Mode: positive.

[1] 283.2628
HIGH, 40-100%: 265.2525 [C18H33O+ (H2O lost)] / 247.2419 [C18H31+ (2 H2O lost)] / 83.0858 [C6H11+] / 95.0857 [C7H11+] / 135.1155 / 121.1014 [C9H13+]
MID, 10-40%: 149.1305 / 125.0955 [C8H13O+] / 153.1271 [C10H17O+] / 97.1005 [C7H13+] / 85.1013 [C6H13+] / 111.0809 [C7H11O+] / 97.0642 [C6H9O+] / 139.1123 [C9H15O+] / 81.0703 [C6H9+] / 167.1436 [C11H19O+] / 283.2623 [precursor] / 163.1470 / 107.0844 [C8H11+] / 109.1008 [C8H13+] / 123.1162 [C9H15+] / 266.2601 / 143.1069 [C8H15O2+] / 227.2018 / 177.1637 / 191.1785 / 111.1169 [C8H15+] / 209.1920
Assignment: The ion is C18H35O2+. Confidence 1.00. Eluted at 462 s.

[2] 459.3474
HIGH, 40-100%: 165.0906 [C10H13O2+] / 459.3468 [precursor]
MID, 10-40%: 441.3357 [C29H45O3+ (H2O lost)] / 413.3412 [C28H45O2+ (CH2O2 lost)] / 205.1227 [C13H17O2+] / 442.3382
LOW, 0-10%: 166.0958 / 414.3495 / 177.0895 / 191.1069 [C12H15O2+] / 203.1066 [C13H15O2+] / 149.0961 [C10H13O+] / 231.1376 [C15H19O2+] / 395.3283 [C28H43O+ (CH2O2 + H2O lost)] / 309.2777 [C20H37O2+] / 443.3497 / 457.0528 / 163.1100 / 206.1302 / 189.0899 / 423.3252 / 97.0996 / 189.1286 / 175.1106 / 199.1119 / 385.3019 / 217.1222 / 95.0858
Assignment: The ion is C29H47O4+. Class: Prenol lipids. Confidence 1.00. Eluted at 465 s.

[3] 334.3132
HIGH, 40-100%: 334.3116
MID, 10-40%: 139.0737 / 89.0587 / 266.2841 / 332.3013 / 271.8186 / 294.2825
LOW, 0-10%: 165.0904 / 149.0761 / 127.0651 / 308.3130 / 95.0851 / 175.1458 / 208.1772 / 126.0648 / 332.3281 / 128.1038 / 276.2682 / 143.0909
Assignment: Unknown. Eluted at 465 s.

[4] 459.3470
HIGH, 40-100%: 165.0906 [C10H13O2+] / 459.3472 [precursor]
MID, 10-40%: 413.3409 [C28H45O2+ (CH2O2 lost)] / 441.3366 [C29H45O3+ (H2O lost)] / 205.1212 [C13H17O2+] / 414.3450 / 442.3405
LOW, 0-10%: 166.0940 / 177.0901 [C11H13O2+] / 149.0958 [C10H13O+] / 443.3484 / 395.3319 [C28H43O+ (CH2O2 + H2O lost)] / 203.1068 [C13H15O2+] / 231.1353 / 191.1060 [C12H15O2+] / 163.1122 [C11H15O+] / 137.0957 / 423.3242 / 83.0860 / 81.0704 / 164.0844 / 189.1261 / 179.1035 / 175.1129 / 217.1223 / 219.1390 / 121.1008 / 415.3498
Assignment: The ion is C29H47O4+. Class: Prenol lipids. Confidence 0.99. Eluted at 466 s.

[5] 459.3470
HIGH, 40-100%: 165.0906 [C10H13O2+] / 459.3466 [precursor] / 413.3416 [C28H45O2+ (CH2O2 lost)]
MID, 10-40%: 441.3361 [C29H45O3+ (H2O lost)] / 205.1215 [C13H17O2+] / 442.3413 / 414.3435
LOW, 0-10%: 166.0940 / 177.0904 [C11H13O2+] / 443.3494 / 231.1399 / 203.1073 / 191.1062 [C12H15O2+] / 423.3235 [C29H43O2+ (2 H2O lost)] / 149.0958 [C10H13O+] / 137.0959 [C9H13O+] / 163.1113 [C11H15O+] / 219.1359 / 217.1211 / 111.1160 / 395.3346 / 97.1007 / 95.0854 / 206.1251 / 190.0984 / 396.3289 / 164.0826 / 245.1521
Assignment: The ion is C29H47O4+. Class: Prenol lipids. Confidence 0.99. Eluted at 467 s.

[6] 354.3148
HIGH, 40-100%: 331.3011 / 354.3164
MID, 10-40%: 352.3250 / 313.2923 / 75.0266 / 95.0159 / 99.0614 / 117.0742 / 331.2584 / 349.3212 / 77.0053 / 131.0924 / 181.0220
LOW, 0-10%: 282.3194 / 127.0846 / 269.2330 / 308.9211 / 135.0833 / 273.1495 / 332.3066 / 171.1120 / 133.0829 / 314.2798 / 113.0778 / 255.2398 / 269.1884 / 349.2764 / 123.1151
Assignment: No annotation. Eluted at 472 s.

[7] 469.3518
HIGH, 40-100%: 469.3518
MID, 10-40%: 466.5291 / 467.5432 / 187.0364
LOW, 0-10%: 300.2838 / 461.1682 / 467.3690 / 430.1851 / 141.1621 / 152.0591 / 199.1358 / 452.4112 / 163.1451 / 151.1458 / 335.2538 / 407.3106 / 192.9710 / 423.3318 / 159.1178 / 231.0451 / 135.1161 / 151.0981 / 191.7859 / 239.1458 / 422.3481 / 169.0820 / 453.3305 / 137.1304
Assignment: Not annotated. Eluted at 475 s.

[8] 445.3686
HIGH, 40-100%: 165.0909 [C10H13O2+] / 427.3567 [C29H47O2+ (H2O lost)] / 428.3621 [C29H48O2+•]
MID, 10-40%: 429.3691 / 149.0964 [C10H13O+] / 205.1204
LOW, 0-10%: 164.0811 / 191.1082 / 177.0918 / 166.0950 / 163.1118 [C11H15O+] / 203.1107 / 311.2888 / 97.1014 [C7H13+] / 219.1375 [C14H19O2+] / 176.0824 / 245.1502 / 227.1436 / 399.3227 / 189.1270 / 136.0863 / 139.0739 / 275.1967 / 137.0961 / 175.1116 / 443.3566 / 173.0949 / 99.1176
Assignment: The ion is C29H49O3+. Class: Prenol lipids. Confidence 1.00. Eluted at 485 s.

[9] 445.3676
HIGH, 40-100%: 165.0910 [C10H13O2+]
MID, 10-40%: 427.3581 [C29H47O2+ (H2O lost)] / 445.3661 [precursor] / 166.0939
LOW, 0-10%: 428.3620 / 205.1210 [C13H17O2+] / 149.0963 [C10H13O+] / 137.0967 / 163.1120 / 191.1062 / 429.3595 / 177.0936 / 231.1379
Assignment: The ion is C29H49O3+. Class: Prenol lipids. Confidence 1.00. Eluted at 489 s.

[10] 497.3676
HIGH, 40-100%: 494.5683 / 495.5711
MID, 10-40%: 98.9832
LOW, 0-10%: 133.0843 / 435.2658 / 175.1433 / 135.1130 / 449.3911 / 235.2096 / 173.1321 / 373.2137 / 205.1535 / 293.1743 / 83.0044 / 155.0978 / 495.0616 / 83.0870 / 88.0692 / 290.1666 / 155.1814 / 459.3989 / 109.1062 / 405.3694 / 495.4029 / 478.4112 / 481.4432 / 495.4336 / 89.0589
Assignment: Unknown. Eluted at 497 s.

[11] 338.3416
HIGH, 40-100%: 338.3423 [precursor]
MID, 10-40%: 321.3142 [C22H41O+ (NH3 lost)]
LOW, 0-10%: 97.1006 [C7H13+] / 303.3047 [C22H39+ (H2O + NH3 lost)] / 81.0711 / 83.0851 [C6H11+] / 114.0905 [C6H12NO+] / 322.3148 / 135.1154 / 95.0854 [C7H11+] / 128.1082 / 111.1154 / 167.1457 / 97.0639 [C6H9O+] / 156.1365 / 85.1021 / 268.2632 [C17H34NO+ (C5H10 lost)] / 212.2012 [C13H26NO+] / 111.0764 / 125.1344 / 254.2472 [C16H32NO+ (C6H12 lost)] / 109.1001 [C8H13+] / 296.2969 / 191.1788 / 123.1138 / 100.0727 / 226.2142 / 233.2296
Assignment: Likely formula C22H43NO ([M+H]+, ion C22H44NO+). Class: Fatty Acyls. Confidence 0.95. Eluted at 502 s.

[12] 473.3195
HIGH, 40-100%: 361.1929 [C21H30O3P+] / 305.1293 [C17H22O3P+] / 473.3184 [precursor] / 249.0704 / 417.2546 [C25H38O3P+ (C4H8 lost)]
MID, 10-40%: 362.2007 [C21H31O3P+•] / 471.3333 / 306.1386 [C17H23O3P+•]
LOW, 0-10%: 250.0756 / 470.3213 / 418.2563 / 143.0814 / 304.1292 / 329.2260 / 95.0841 / 249.0076 / 303.1591 / 363.1992 / 329.1617 / 187.0259 / 361.9153 / 361.3757 / 324.3322 / 111.1193 / 250.0457 / 251.0492 / 280.2471 / 470.4236
Assignment: Likely formula C29H45O3P ([M+H]+, ion C29H46O3P+). Confidence 0.90. Eluted at 502 s.
Candidates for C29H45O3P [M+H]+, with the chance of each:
- CC(C)(C)c1ccc(OP(C)(=O)Oc2ccc(C(C)(C)C)cc2C(C)(C)C)c(C(C)(C)C)c1 25%
- bis(2,4-ditert-butylphenyl) methyl phosphite, COP(Oc1ccc(C(C)(C)C)cc1C(C)(C)C)Oc1ccc(C(C)(C)C)cc1C(C)(C)C 14%
- Cc1cc(C(C)(C)C)c(OP(O)Oc2ccc(C(C)(C)C)cc2C(C)(C)C)c(C(C)(C)C)c1 11%
- not listed 50%

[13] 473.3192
HIGH, 40-100%: 361.1916 [C21H30O3P+] / 473.3173 [precursor] / 305.1303 [C17H22O3P+] / 417.2531 [C25H38O3P+ (C4H8 lost)]
MID, 10-40%: 362.1959 / 249.0680 [C13H14O3P+] / 418.2594 / 471.3299
LOW, 0-10%: 173.0364 [C7H10O3P+] / 306.1341 / 415.3853 / 162.0207 / 250.0689 / 343.2607 / 215.1081 / 93.0692 / 352.3331 / 470.4855 / 174.0436 / 180.1048 / 264.2371 / 137.0863 / 185.0927 / 233.1654 / 171.0170 / 171.1368 / 175.0886 / 179.1443
Assignment: Likely formula C29H45O3P ([M+H]+, ion C29H46O3P+). Class: Benzene and substituted derivatives. Confidence 0.92. Eluted at 503 s.
Candidates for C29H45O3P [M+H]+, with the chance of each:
- CC(C)(C)c1ccc(OP(C)(=O)Oc2ccc(C(C)(C)C)cc2C(C)(C)C)c(C(C)(C)C)c1 25%
- bis(2,4-ditert-butylphenyl) methyl phosphite, COP(Oc1ccc(C(C)(C)C)cc1C(C)(C)C)Oc1ccc(C(C)(C)C)cc1C(C)(C)C 14%
- Cc1cc(C(C)(C)C)c(OP(O)Oc2ccc(C(C)(C)C)cc2C(C)(C)C)c(C(C)(C)C)c1 11%
- not listed 50%

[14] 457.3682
HIGH, 40-100%: 439.3559 [C30H47O2+ (H2O lost)]
MID, 10-40%: 221.1545 / 440.3643 [C30H48O2+•] / 455.3351 / 281.2561 / 109.0995 / 177.1649
LOW, 0-10%: 217.1913 / 244.2104 / 219.1353 / 293.2817 / 123.1118 / 145.0868 / 454.4060 / 198.0872 / 235.1515 / 266.1945 / 141.0929 / 193.2464 / 118.0919 / 120.0848 / 189.1270 [C13H17O+] / 121.0993 / 136.1177 / 327.2885 [C20H39O3+] / 411.3620 [C29H47O+ (CH2O2 lost)] / 201.1597 / 213.0798
Assignment: The ion is C30H49O3+. Confidence 0.98. Eluted at 510 s.
Candidates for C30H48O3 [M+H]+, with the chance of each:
- Polpunonic acid, CC1C(=O)CCC2C1(C)CCC1C2(C)CCC2(C)C3CC(C)(C(=O)O)CCC3(C)CCC12C 10%
- Bryonolic acid, CC1(C(=O)O)CCC2(C)CCC3(C)C4=C(CCC3(C)C2C1)C1(C)CCC(O)C(C)(C)C1CC4 7%
- Masticadienolic acid, CC(=CCCC(C)C1CCC2(C)C3=CCC4C(C)(C)C(O)CCC4(C)C3CCC12C)C(=O)O 5%
- not listed 78%

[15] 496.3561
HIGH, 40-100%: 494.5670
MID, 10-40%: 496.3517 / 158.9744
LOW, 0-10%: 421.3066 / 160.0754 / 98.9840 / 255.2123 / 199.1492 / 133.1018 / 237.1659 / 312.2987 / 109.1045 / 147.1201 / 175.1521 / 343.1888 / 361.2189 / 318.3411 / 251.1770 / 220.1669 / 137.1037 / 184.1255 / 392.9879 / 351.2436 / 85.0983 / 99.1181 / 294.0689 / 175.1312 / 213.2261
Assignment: Unassigned. Eluted at 518 s.

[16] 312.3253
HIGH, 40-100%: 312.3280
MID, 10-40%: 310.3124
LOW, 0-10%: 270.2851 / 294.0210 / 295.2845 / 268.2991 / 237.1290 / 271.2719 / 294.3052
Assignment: No confident match or formula. Eluted at 529 s.

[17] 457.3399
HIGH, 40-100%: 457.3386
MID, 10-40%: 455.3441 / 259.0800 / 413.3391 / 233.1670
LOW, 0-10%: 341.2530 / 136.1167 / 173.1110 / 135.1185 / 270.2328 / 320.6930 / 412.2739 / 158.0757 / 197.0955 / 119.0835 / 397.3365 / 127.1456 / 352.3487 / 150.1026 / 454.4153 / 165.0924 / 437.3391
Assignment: Unknown. Eluted at 530 s.

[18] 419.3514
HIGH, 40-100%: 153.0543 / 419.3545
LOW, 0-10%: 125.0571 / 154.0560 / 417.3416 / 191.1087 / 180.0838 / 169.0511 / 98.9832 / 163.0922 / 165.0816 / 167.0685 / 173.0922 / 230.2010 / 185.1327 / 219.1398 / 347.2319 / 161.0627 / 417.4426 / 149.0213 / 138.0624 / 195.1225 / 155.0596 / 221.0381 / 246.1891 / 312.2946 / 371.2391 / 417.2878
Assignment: Unassigned. Eluted at 539 s.

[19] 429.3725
HIGH, 40-100%: 429.3727 [precursor] / 165.0904 [C10H13O2+]
LOW, 0-10%: 427.3029 / 167.0701 / 219.1374 [C14H19O2+] / 191.1025 / 163.1118 [C11H15O+] / 205.1245 / 166.0970 / 149.0950 [C10H13O+] / 201.1272 [C14H17O+] / 137.0955 [C9H13O+] / 303.2341 / 187.1107 [C13H15O+] / 401.3458 / 177.0897 [C11H13O2+] / 175.0753 [C11H11O2+] / 175.1110 [C12H15O+] / 99.1171 [C7H15+] / 233.1543 [C15H21O2+] / 139.0742 [C8H11O2+] / 97.1004 [C7H13+] / 412.3522 / 151.1477 [C11H19+] / 411.3601 / 95.0838 / 215.1488 / 111.1180
Assignment: The ion is C29H49O2+. Confidence 0.99. Eluted at 546 s.

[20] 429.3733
HIGH, 40-100%: 429.3735 [precursor]
MID, 10-40%: 165.0909 [C10H13O2+] / 427.3011
LOW, 0-10%: 191.1060 [C12H15O2+] / 179.1048 / 163.1100 / 167.0699 / 177.0913 [C11H13O2+] / 427.3637 / 205.1176 / 166.0928 / 175.1098 / 151.0707 / 149.0947 / 289.2170 [C19H29O2+] / 201.1245 / 233.1498 / 173.0941 / 178.0916 / 95.0842 / 219.1404 / 261.1763 / 161.1362 / 189.1256 / 190.0936 / 203.1130 / 359.2877 / 275.1947
Assignment: The ion is C29H49O2+. Confidence 0.95. Eluted at 548 s.

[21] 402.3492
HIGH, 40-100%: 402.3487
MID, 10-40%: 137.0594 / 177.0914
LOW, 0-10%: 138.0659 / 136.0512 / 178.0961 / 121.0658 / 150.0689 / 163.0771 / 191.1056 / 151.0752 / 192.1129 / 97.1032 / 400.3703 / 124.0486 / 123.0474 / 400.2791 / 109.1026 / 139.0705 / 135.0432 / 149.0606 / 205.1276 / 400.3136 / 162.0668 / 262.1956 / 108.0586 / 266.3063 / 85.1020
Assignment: Not annotated. Eluted at 550 s.

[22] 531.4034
HIGH, 40-100%: 430.3803 [C29H50O2+•] / 165.0911 [C10H13O2+]
MID, 10-40%: 431.3846 / 265.1057 [C14H17O5+] / 531.4011 [precursor] / 164.0833 [C10H12O2+•]
LOW, 0-10%: 166.0942 / 432.3869 / 149.0971 / 153.0904 / 205.1226 / 266.1117 / 137.0958 / 513.3912
Assignment: vitamin e succinate, Cc1c(C)c2c(c(C)c1OC(=O)CCC(=O)O)CCC(C)(CCCC(C)CCCC(C)CCCC(C)C)O2 or a close isomer (C33H54O5, [M+H]+). Class: Prenol lipids. Confidence 0.92. Eluted at 554 s.
Candidates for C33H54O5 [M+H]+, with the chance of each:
- vitamin e succinate, Cc1c(C)c2c(c(C)c1OC(=O)CCC(=O)O)CCC(C)(CCCC(C)CCCC(C)CCCC(C)C)O2 92%
- not listed 8%

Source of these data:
Source: Homo sapiens
MS platform: maXis
Study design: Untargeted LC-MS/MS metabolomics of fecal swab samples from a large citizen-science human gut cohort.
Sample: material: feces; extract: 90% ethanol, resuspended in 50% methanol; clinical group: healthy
Project: AmericanGut3K dataset
Tags: Fecal
